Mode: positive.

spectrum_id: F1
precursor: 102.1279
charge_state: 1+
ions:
  58.065: 5  # C3H8N+
  60.081: 43  # C3H10N+
  74.097: 10  # C4H12N+
  102.128: 100  # C6H16N+ precursor
-> Ion formula C6H16N+; adduct and structure open. Likely class: Organonitrogen compounds. It comes off at 5.2 min. Energy setting: 30.

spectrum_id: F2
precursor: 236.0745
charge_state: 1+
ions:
  50.992: 5
  59.930: 4
  69.930: 5
  141.001: 26  # C6H5O2S+
  203.852: 5
  219.048: 100  # C12H11O2S+
-> Ion formula C12H14NO2S+; adduct and structure open. It comes off at 5.2 min. Energy setting: 30.

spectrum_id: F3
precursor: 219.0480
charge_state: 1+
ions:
  53.039: 20  # C4H5+
  77.039: 3  # C6H5+
  95.049: 62  # C6H7O+
  105.045: 21
  141.001: 81  # C6H5O2S+
  219.048: 100  # C12H11O2S+ precursor
-> C12H11O2S+; most likely C12H10O2S as [M+H]+. No structure assigned. Likely class: Benzene and substituted derivatives. It comes off at 5.3 min. Energy setting: 30.
Chance of each structure for C12H10O2S [M+H]+: Diphenylsulfone, O=S(=O)(c1ccccc1)c1ccccc1: 45%; something else: 55%

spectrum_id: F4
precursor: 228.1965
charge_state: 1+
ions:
  55.055: 12  # C4H7+
  67.055: 26  # C5H7+
  69.070: 10  # C5H9+
  81.070: 36  # C6H9+
  83.086: 45  # C6H11+
  85.065: 7  # C5H9O+
  95.086: 100  # C7H11+
  97.102: 33  # C7H13+
  109.101: 71  # C8H13+
  111.081: 7  # C7H11O+
  119.086: 9  # C9H11+
  123.117: 9  # C9H15+
  133.102: 14  # C10H13+
  137.096: 7
  141.001: 32
  147.117: 7  # C11H15+
  149.133: 8  # C11H17+
  151.148: 14  # C11H19+
  170.028: 10
  175.149: 90  # C13H19+
  193.159: 38  # C13H21O+
  211.171: 9
  228.197: 14  # C13H26NO2+ precursor
-> Ion formula C13H26NO2+; adduct and structure open. Likely class: Fatty Acyls. It comes off at 5.3 min. Energy setting: 30.

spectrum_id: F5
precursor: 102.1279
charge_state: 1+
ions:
  58.065: 4  # C3H8N+
  60.081: 43  # C3H10N+
  74.097: 10  # C4H12N+
  102.128: 100  # C6H16N+ precursor
-> Ion formula C6H16N+; adduct and structure open. Likely class: Organonitrogen compounds. It comes off at 5.3 min. Energy setting: 30.

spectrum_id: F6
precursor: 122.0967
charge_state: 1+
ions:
  79.054: 1  # C6H7+
  81.070: 1  # C6H9+
  107.074: 1  # C7H9N+•
  122.097: 100  # C8H12N+ precursor
-> Ion formula C8H12N+; adduct and structure open. It comes off at 5.3 min. Energy setting: 30.

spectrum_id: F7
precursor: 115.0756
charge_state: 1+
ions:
  55.055: 100  # C4H7+
  72.081: 55
  73.065: 58  # C4H9O+
  115.076: 32  # C6H11O2+ precursor
-> Ion formula C6H11O2+; adduct and structure open. It comes off at 5.3 min. Energy setting: 30.
Chance of each structure for C6H10O2 [M+H]+: 2-methoxypent-4-enal, C=CCC(C=O)OC: 8%; (2-methylcyclopropyl) acetate, CC(=O)OC1CC1C: 6%; 4-methoxypent-3-enal, COC(C)=CCC=O: 4%; something else: 82%

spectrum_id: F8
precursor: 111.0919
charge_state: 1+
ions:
  69.070: 2  # C5H9+
  70.065: 22  # C4H8N+
  111.092: 100  # C6H11N2+ precursor
-> Ion formula C6H11N2+; adduct and structure open. It comes off at 5.3 min. Energy setting: 30.

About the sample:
Species: Homo sapiens
Acquired on: Thermo Q Exactive Plus Orbitrap
Run details: method: HILIC, positive mode; material: jejunum lumen supernatant; time: time point 2; factor: Time point 2
Title: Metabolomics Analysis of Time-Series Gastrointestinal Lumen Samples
